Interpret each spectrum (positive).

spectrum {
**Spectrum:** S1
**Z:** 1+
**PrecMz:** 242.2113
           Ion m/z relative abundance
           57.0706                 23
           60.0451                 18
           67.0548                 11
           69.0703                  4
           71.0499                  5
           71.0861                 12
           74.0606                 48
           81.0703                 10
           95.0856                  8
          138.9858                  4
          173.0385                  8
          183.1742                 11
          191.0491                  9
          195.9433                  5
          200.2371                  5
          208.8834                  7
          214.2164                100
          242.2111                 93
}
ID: Composition C14H28NO2+; not identified further. RT 116 s.
Assigned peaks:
57.0706: C4H9+ loss of C10H19NO2
60.0451: C2H6NO+ loss of C12H22O
67.0548: C5H7+ loss of C9H21NO2
71.0499: C4H7O+ loss of C10H21NO
71.0861: C5H11+ loss of C9H17NO2
74.0606: C3H8NO+ loss of C11H20O
81.0703: C6H9+ loss of C8H19NO2
95.0856: C7H11+ loss of C7H17NO2
183.1742: C12H23O+ loss of C2H5NO
214.2164: C13H28NO+ loss of CO
242.2111: C14H28NO2+ (precursor)

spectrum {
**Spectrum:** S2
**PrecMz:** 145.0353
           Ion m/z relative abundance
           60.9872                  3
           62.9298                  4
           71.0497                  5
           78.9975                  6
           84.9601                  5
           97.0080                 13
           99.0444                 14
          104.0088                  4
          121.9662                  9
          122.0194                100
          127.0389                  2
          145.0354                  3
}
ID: Not annotated. RT 124 s.

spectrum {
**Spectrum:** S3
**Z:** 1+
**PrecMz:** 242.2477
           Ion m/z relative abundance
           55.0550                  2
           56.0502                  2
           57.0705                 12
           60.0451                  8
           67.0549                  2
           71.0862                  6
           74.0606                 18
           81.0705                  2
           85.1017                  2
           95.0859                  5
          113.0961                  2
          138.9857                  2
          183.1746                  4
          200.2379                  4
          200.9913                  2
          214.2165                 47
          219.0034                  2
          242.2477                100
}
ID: C15H32NO+; most likely C15H31NO as [M+H]+. No structure assigned. RT 138 s.
Assigned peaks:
55.0550: C4H7+ loss of C11H25NO
56.0502: C3H6N+ loss of C12H26O
57.0705: C4H9+ loss of C11H23NO
60.0451: C2H6NO+ loss of C13H26
67.0549: C5H7+ loss of C10H25NO
71.0862: C5H11+ loss of C10H21NO
74.0606: C3H8NO+ loss of C12H24
81.0705: C6H9+ loss of C9H23NO
85.1017: C6H13+ loss of C9H19NO
95.0859: C7H11+ loss of C8H21NO
113.0961: C7H13O+ loss of C8H19N
183.1746: C12H23O+ loss of C3H9N
200.2379: C13H30N+ loss of C2H2O
214.2165: C13H28NO+ loss of C2H4
242.2477: C15H32NO+ (precursor)

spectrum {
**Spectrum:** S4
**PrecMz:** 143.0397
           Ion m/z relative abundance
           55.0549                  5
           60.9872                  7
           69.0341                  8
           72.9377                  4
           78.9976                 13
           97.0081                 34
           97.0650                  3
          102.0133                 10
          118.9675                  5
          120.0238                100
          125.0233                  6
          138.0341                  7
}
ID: No confident match or formula. RT 141 s.

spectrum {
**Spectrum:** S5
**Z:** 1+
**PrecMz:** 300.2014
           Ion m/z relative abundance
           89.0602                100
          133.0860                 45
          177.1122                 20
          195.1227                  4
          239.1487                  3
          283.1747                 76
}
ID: Hexaethylene glycol, OCCOCCOCCOCCOCCOCCO; C12H26O7, [M+NH4]+. No standard was run. Likely class: Organooxygen compounds. RT 144 s.
Structure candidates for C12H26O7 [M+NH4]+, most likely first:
Hexaethylene glycol, OCCOCCOCCOCCOCCOCCO (95%)
something else (5%)
Assigned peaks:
89.0602: C4H9O2+
133.0860: C6H13O3+ loss of C6H17NO4
195.1227: C8H19O5+ loss of C4H11NO2
283.1747: C12H27O7+ loss of NH3

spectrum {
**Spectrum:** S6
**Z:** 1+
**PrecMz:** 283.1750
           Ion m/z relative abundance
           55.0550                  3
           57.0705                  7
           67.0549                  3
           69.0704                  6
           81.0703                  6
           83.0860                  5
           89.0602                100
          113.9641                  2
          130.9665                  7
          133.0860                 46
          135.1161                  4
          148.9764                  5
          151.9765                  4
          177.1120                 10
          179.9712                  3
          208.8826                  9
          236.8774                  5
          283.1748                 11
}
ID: [M+H]+ of C12H26O7. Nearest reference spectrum Hexaethylene glycol, OCCOCCOCCOCCOCCOCCO; the fit is partial, so an isomer is as likely. (Organic oxygen compounds / Organooxygen compounds) May be an in-source fragment of S5. RT 146 s.
Assigned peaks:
89.0602: C4H9O2+ loss of C8H18O5
133.0860: C6H13O3+ loss of C6H14O4
177.1120: C8H17O4+ loss of C4H10O3
283.1748: C12H27O7+ (precursor)

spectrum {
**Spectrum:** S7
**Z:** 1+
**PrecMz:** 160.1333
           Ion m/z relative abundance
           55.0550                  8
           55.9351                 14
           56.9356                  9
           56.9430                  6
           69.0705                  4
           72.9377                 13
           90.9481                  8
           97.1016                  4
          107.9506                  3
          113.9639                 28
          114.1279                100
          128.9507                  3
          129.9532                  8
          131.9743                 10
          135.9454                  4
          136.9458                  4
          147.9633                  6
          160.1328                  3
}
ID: Composition C8H18NO2+; not identified further. Likely class: Carboxylic acids and derivatives. RT 146 s.
Assigned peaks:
55.0550: C4H7+ loss of C4H11NO2
69.0705: C5H9+ loss of C3H9NO2
97.1016: C7H13+ loss of CH5NO2
114.1279: C7H16N+ loss of CH2O2
160.1328: C8H18NO2+ (precursor)

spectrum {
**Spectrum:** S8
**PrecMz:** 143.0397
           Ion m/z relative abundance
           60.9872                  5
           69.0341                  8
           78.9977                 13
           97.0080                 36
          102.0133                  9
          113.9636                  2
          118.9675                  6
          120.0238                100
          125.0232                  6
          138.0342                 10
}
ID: No annotation. RT 152 s.

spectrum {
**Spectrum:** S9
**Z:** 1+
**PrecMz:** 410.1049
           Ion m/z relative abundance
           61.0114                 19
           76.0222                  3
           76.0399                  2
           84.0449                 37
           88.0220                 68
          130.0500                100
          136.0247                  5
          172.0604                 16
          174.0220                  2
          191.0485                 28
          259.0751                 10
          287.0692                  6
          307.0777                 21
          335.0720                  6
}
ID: C14H24N3O7S2+; most likely C14H23N3O7S2 as [M+H]+. No structure assigned. Likely class: Carboxylic acids and derivatives. RT 153 s.
Structure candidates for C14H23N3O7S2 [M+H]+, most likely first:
CSCSCC(NC(=O)CCC(NC(C)=O)C(=O)O)C(=O)NCC(=O)O (in silico) (21%)
CSCSCC(NC(=O)C(CCC(=O)O)NC(C)=O)C(=O)NCC(=O)O (8%)
something else (71%)
Assigned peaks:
61.0114: C2H5S+
84.0449: C4H6NO+
88.0220: C3H6NS+
130.0500: C5H8NO3+
172.0604: C7H10NO4+
191.0485: C6H11N2O3S+
259.0751: C10H15N2O4S+ loss of C4H9NO3S
307.0777: C11H19N2O4S2+ loss of C3H5NO3

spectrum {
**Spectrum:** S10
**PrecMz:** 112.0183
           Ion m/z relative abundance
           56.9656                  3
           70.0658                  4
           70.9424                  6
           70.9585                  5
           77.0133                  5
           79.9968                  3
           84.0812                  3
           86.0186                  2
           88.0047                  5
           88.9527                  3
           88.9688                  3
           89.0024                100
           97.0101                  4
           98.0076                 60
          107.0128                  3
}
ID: Not annotated. RT 155 s.

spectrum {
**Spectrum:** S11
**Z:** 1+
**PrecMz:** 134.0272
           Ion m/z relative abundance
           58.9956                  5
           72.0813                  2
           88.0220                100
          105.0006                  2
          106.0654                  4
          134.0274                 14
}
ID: Neutral formula C4H7NO2S ([M+H]+); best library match Thiazolidine-4-carboxylic acid, SMILES O=C(O)C1CSCN1. A positional isomer or stereoisomer could give the same spectrum. Belongs to Organic acids and derivatives / Carboxylic acids and derivatives. RT 156 s.
Assigned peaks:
58.9956: C2H3S+ loss of C2H5NO2
88.0220: C3H6NS+ loss of CH2O2
105.0006: C3H5O2S+ loss of CH3N
134.0274: C4H8NO2S+ (precursor)

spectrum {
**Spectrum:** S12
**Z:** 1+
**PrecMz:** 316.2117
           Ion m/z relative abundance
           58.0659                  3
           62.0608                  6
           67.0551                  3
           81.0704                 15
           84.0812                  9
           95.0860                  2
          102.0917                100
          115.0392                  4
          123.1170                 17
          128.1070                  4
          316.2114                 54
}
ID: C16H30NO5+; most likely C16H29NO5 as [M+H]+. No structure assigned. Likely class: Fatty Acyls. RT 159 s.
Structure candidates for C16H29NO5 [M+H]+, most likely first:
COC(=O)CCC(=O)OCCN1C(C)(C)CC(O)CC1(C)C (11%)
CC1(C)CC(OC(=O)CCCC(=O)O)CC(C)(C)N1CCO (in silico) (3%)
COC(=O)CCC(=O)OC1CC(C)(C)N(CCO)C(C)(C)C1 (in silico) (3%)
something else (83%)
Assigned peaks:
62.0608: C2H8NO+
81.0704: C6H9+
84.0812: C5H10N+
102.0917: C5H12NO+
115.0392: C5H7O3+
123.1170: C9H15+ loss of C7H15NO5
128.1070: C7H14NO+ loss of C9H16O4
316.2114: C16H30NO5+ (precursor)

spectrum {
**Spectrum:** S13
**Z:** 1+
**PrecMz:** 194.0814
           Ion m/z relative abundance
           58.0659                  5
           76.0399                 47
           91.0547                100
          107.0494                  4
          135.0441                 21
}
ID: Phenylacetylglycine, O=C(O)CNC(=O)Cc1ccccc1; C10H11NO3, [M+H]+. No standard was run. Likely class: Carboxylic acids and derivatives. RT 161 s.
Structure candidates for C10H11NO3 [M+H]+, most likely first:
Phenylacetylglycine, O=C(O)CNC(=O)Cc1ccccc1 (93%)
something else (7%)
Assigned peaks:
58.0659: C3H8N+ loss of C7H4O3
76.0399: C2H6NO2+ loss of C8H6O
91.0547: C7H7+ benzyl/tropylium
107.0494: C7H7O+ loss of C3H5NO2
135.0441: C8H7O2+ loss of C2H5NO

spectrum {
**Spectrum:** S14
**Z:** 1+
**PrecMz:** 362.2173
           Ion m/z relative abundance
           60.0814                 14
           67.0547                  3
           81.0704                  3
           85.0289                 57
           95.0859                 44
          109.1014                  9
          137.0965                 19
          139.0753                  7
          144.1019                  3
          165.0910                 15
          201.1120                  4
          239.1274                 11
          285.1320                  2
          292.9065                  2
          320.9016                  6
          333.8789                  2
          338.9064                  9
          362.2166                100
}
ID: [M+H]+ of CAR 10:1;O3, C17H31NO7. RT 162 s.
Assigned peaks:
60.0814: C3H10N+
67.0547: C5H7+
81.0704: C6H9+
85.0289: C4H5O2+
95.0859: C7H11+
109.1014: C8H13+
137.0965: C9H13O+
139.0753: C8H11O2+
144.1019: C7H14NO2+
165.0910: C10H13O2+ loss of C7H19NO5
201.1120: C10H17O4+ loss of C7H15NO3
362.2166: C17H32NO7+ (precursor)

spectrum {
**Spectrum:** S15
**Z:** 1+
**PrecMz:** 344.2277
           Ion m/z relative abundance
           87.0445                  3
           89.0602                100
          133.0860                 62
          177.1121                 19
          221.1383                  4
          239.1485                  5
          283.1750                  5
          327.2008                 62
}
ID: heptaethylene glycol, OCCOCCOCCOCCOCCOCCOCCO; C14H30O8, [M+NH4]+. No standard was run. Likely class: Organooxygen compounds. RT 165 s.
Structure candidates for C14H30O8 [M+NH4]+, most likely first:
heptaethylene glycol, OCCOCCOCCOCCOCCOCCOCCO (96%)
something else (4%)
Assigned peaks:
89.0602: C4H9O2+
133.0860: C6H13O3+
177.1121: C8H17O4+ loss of C6H17NO4
283.1750: C12H27O7+ loss of C2H7NO

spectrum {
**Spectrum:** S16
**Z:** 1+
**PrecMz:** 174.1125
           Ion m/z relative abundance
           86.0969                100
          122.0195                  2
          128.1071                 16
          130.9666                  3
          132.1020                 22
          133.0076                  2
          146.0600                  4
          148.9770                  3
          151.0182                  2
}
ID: C8H16NO3+; most likely C8H15NO3 as [M+H]+. No structure assigned. Likely class: Carboxylic acids and derivatives. RT 177 s.
Structure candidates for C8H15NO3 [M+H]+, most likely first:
N-acetyl-l-leucine, CC(=O)NC(CC(C)C)C(=O)O (19%)
N-Acetyl-allo-isoleucine, CCC(C)C(NC(C)=O)C(=O)O (12%)
N-acetyl-d-norleucine, CCCCC(NC(C)=O)C(=O)O (10%)
something else (59%)
Assigned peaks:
86.0969: C5H12N+ loss of C3H4O3
128.1071: C7H14NO+ loss of CH2O2
132.1020: C6H14NO2+ loss of C2H2O

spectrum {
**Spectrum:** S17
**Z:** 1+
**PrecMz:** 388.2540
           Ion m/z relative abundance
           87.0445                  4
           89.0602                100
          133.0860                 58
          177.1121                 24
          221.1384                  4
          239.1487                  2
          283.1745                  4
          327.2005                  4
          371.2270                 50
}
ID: Octaethylene glycol, OCCOCCOCCOCCOCCOCCOCCOCCO; C16H34O9, [M+NH4]+. No standard was run. Likely class: Organooxygen compounds. RT 178 s.
Structure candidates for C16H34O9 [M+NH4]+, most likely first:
Octaethylene glycol, OCCOCCOCCOCCOCCOCCOCCOCCO (92%)
something else (8%)
Assigned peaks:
87.0445: C4H7O2+
89.0602: C4H9O2+
133.0860: C6H13O3+
177.1121: C8H17O4+

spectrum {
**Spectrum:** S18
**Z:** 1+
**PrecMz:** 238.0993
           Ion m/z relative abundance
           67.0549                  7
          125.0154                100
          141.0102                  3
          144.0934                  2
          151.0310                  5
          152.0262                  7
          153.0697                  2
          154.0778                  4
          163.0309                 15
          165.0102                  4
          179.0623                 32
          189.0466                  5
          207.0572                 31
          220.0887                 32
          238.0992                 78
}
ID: Level 2: Ketamine | C13H16ClNO | [M+H]+ | CNC1(c2ccccc2Cl)CCCCC1=O. Belongs to Benzenoids / Benzene and substituted derivatives. RT 184 s.
Assigned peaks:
67.0549: C5H7+ loss of C8H10ClNO
125.0154: C7H6Cl+ chlorobenzyl
141.0102: C7H6ClO+ loss of C6H11N
151.0310: C9H8Cl+ loss of C4H9NO
152.0262: C8H7ClN+ loss of C5H10O
163.0309: C10H8Cl+ loss of C3H9NO
165.0102: C9H6ClO+ loss of C4H11N
179.0623: C11H12Cl+ loss of C2H5NO
189.0466: C12H10Cl+ loss of CH7NO
207.0572: C12H12ClO+ loss of CH5N
220.0887: C13H15ClN+ loss of H2O
238.0992: C13H17ClNO+ (precursor)

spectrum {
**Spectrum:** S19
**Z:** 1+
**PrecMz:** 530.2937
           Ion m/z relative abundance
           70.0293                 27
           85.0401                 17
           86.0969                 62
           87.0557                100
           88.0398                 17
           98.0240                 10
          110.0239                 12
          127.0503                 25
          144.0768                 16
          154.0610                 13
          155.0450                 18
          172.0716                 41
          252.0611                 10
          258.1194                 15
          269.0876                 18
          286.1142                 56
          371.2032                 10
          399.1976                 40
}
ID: C22H40N7O8+; most likely C22H39N7O8 as [M+H]+. No structure assigned. Likely class: Polypeptides. RT 184 s.
Assigned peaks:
70.0293: C3H4NO+
85.0401: C3H5N2O+
86.0969: C5H12N+
87.0557: C3H7N2O+
88.0398: C3H6NO2+
98.0240: C4H4NO2+
110.0239: C5H4NO2+
127.0503: C5H7N2O2+
144.0768: C5H10N3O2+
154.0610: C6H8N3O2+
155.0450: C6H7N2O3+
172.0716: C6H10N3O3+
269.0876: C8H11N7O4+•

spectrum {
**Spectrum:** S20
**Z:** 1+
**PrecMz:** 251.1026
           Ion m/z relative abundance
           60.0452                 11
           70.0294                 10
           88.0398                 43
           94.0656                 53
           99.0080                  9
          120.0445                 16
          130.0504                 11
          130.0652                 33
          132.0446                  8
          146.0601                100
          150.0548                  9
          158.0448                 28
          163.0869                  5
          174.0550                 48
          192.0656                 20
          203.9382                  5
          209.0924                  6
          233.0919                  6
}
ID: [M+H]+ of C12H14N2O4; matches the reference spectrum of CC(=O)NC(CC(=O)c1ccccc1N)C(=O)O. RT 184 s.
Assigned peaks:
60.0452: C2H6NO+ loss of C10H9NO3
70.0294: C3H4NO+ loss of C9H11NO3
88.0398: C3H6NO2+ loss of C9H9NO2
94.0656: C6H8N+ loss of C6H7NO4
99.0080: C4H3O3+ loss of C8H12N2O
120.0445: C7H6NO+ loss of C5H9NO3
130.0504: C5H8NO3+ loss of C7H7NO
132.0446: C8H6NO+ loss of C4H9NO3
146.0601: C9H8NO+ loss of C3H7NO3
150.0548: C8H8NO2+ loss of C4H7NO2
158.0448: C6H8NO4+ loss of C6H7N
163.0869: C9H11N2O+ loss of C3H4O3
174.0550: C10H8NO2+ loss of C2H7NO2
192.0656: C10H10NO3+ loss of C2H5NO
209.0924: C10H13N2O3+ loss of C2H2O
233.0919: C12H13N2O3+ loss of H2O

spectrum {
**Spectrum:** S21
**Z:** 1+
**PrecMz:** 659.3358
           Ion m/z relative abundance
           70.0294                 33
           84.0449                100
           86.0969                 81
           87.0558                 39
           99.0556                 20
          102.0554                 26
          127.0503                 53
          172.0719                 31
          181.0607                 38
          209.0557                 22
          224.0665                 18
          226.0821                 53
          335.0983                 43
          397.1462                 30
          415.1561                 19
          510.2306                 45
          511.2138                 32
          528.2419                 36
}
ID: C27H47N8O11+; most likely C27H46N8O11 as [M+H]+. No structure assigned. Likely class: Carboxylic acids and derivatives. RT 188 s.
Assigned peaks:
70.0294: C3H4NO+
84.0449: C4H6NO+
86.0969: C5H12N+
87.0558: C3H7N2O+
99.0556: C4H7N2O+
102.0554: C4H8NO2+
127.0503: C5H7N2O2+
172.0719: C6H10N3O3+
181.0607: C8H9N2O3+
209.0557: C9H9N2O4+
224.0665: C9H10N3O4+
226.0821: C9H12N3O4+
510.2306: C21H32N7O8+ loss of C6H15NO3
511.2138: C16H31N8O11+ loss of C11H16
528.2419: C21H34N7O9+ loss of C6H13NO2

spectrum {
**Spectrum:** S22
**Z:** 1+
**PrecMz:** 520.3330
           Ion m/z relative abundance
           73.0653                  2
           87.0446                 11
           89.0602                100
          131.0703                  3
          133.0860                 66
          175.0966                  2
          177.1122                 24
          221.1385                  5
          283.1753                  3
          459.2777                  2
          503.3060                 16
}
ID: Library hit: undecaethylene glycol; C22H46O12; [M+NH4]+; OCCOCCOCCOCCOCCOCCOCCOCCOCCOCCOCCO. (Organooxygen compounds). RT 202 s.
Assigned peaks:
73.0653: C4H9O+
87.0446: C4H7O2+
89.0602: C4H9O2+
131.0703: C6H11O3+
133.0860: C6H13O3+
175.0966: C8H15O4+
177.1122: C8H17O4+
221.1385: C10H21O5+
503.3060: C22H47O12+ loss of NH3

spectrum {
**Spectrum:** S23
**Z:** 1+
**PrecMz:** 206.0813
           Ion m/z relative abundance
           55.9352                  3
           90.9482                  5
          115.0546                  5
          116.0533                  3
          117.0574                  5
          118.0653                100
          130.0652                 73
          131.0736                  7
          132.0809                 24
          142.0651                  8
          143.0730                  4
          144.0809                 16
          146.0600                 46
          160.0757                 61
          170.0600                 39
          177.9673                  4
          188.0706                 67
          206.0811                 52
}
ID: Level 2: Indolelactic acid | C11H11NO3 | [M+H]+ | O=C(O)C(O)Cc1c[nH]c2ccccc12. (Indoles and derivatives). RT 204 s.
Assigned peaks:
115.0546: C9H7+ loss of C2H5NO3
118.0653: C8H8N+ loss of C3H4O3
130.0652: C9H8N+ indolylmethyl (quinolinium)
132.0809: C9H10N+ loss of C2H2O3
142.0651: C10H8N+ loss of CH2O2 + H2O
144.0809: C10H10N+ loss of CH2O3
146.0600: C9H8NO+ loss of C2H4O2
160.0757: C10H10NO+ loss of CH2O2
170.0600: C11H8NO+ loss of 2 H2O
188.0706: C11H10NO2+ loss of H2O
206.0811: C11H12NO3+ (precursor)

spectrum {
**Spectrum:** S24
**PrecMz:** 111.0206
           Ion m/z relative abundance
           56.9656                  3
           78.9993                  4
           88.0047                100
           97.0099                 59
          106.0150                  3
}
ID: Not annotated. RT 206 s.

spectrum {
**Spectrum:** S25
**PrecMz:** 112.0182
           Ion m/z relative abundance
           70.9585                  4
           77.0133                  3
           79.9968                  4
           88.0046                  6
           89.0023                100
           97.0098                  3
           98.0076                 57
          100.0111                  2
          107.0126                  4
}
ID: No confident match or formula. RT 206 s.

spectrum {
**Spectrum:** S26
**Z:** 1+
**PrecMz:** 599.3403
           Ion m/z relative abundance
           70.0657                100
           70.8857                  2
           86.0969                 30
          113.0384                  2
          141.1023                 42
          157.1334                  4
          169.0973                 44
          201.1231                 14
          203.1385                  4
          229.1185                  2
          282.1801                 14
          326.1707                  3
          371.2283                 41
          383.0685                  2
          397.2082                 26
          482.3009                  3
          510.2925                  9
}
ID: C27H47N6O9+; most likely C27H46N6O9 as [M+H]+. No structure assigned. Likely class: Polypeptides. RT 207 s.
Assigned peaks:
70.0657: C4H8N+
86.0969: C5H12N+
141.1023: C7H13N2O+
169.0973: C8H13N2O2+
201.1231: C9H17N2O3+
371.2283: C16H35O9+
397.2082: C18H29N4O6+
510.2925: C24H40N5O7+ loss of C3H7NO2

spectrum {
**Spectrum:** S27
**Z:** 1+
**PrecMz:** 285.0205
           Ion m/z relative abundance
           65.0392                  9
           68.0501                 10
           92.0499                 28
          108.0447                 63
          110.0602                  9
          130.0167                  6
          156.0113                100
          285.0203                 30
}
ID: Putatively Sulfachloropyridazine (C10H9ClN4O2S, [M+H]+): Nc1ccc(S(=O)(=O)Nc2ccc(Cl)nn2)cc1 Isomers are not excluded. Belongs to Benzene and substituted derivatives. RT 208 s.
Assigned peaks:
65.0392: C5H5+
68.0501: C4H6N+
92.0499: C6H6N+ loss of C4H4ClN3O2S
108.0447: C6H6NO+ loss of C4H4ClN3OS
110.0602: C6H8NO+ loss of C4H2ClN3OS
130.0167: C4H5ClN3+ loss of C6H5NO2S
156.0113: C6H6NO2S+ loss of C4H4ClN3
285.0203: C10H10ClN4O2S+ (precursor)

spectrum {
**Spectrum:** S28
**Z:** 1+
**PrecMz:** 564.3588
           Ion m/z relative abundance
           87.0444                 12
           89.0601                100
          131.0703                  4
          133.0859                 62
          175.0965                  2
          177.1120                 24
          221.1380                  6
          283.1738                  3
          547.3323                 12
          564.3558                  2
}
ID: [M+NH4]+, C24H50O13, OCCOCCOCCOCCOCCOCCOCCOCCOCCOCCOCCOCCO, dodecaethylene glycol [level 2]. Belongs to Organic oxygen compounds > Organooxygen compounds. RT 208 s.
Assigned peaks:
87.0444: C4H7O2+
89.0601: C4H9O2+
131.0703: C6H11O3+
133.0859: C6H13O3+
175.0965: C8H15O4+
177.1120: C8H17O4+
221.1380: C10H21O5+
547.3323: C24H51O13+ loss of NH3
564.3558: C24H54NO13+ (precursor)

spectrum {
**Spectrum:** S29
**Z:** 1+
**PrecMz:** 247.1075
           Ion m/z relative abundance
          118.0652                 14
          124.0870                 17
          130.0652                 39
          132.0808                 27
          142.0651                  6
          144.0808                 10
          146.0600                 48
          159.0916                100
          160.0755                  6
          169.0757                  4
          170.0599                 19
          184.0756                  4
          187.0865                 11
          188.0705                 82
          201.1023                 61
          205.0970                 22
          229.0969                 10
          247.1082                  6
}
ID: Neutral formula C13H14N2O3 ([M+H]+); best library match N-Acetyltryptophan, SMILES OC(=O)C(Cc1c[nH]c2ccccc12)NC(C)=O. (Organic acids and derivatives / Carboxylic acids and derivatives). RT 210 s.
Assigned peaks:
118.0652: C8H8N+ loss of C5H7NO3
130.0652: C9H8N+ indolylmethyl (quinolinium)
132.0808: C9H10N+ loss of C4H5NO3
142.0651: C10H8N+ loss of C3H7NO3
144.0808: C10H10N+ loss of C3H5NO3
146.0600: C9H8NO+ loss of C4H7NO2
159.0916: C10H11N2+ tryptophan immonium
160.0755: C10H10NO+ loss of C3H5NO2
169.0757: C11H9N2+ loss of C2H6O3
170.0599: C11H8NO+ loss of C2H7NO2
184.0756: C12H10NO+ loss of CH5NO2
187.0865: C11H11N2O+ loss of C2H4O2
188.0705: C11H10NO2+ loss of C2H5NO
201.1023: C12H13N2O+ loss of CH2O2
205.0970: C11H13N2O2+ loss of C2H2O
229.0969: C13H13N2O2+ loss of H2O
247.1082: C13H15N2O3+ (precursor)

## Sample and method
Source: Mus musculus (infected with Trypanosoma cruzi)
Acquired on: Q Exactive
Study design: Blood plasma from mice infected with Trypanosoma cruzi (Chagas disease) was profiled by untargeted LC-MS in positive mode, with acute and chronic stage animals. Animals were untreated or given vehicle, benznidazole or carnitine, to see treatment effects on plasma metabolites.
Latitude and longitude as deposited: 35.19 N, 97.44 W
Treatment: benznidazole
Extract: methanol (100%)
Material: blood plasma
Health: acute Chagas disease
Method: polar C18, positive mode, Q Exactive
Study: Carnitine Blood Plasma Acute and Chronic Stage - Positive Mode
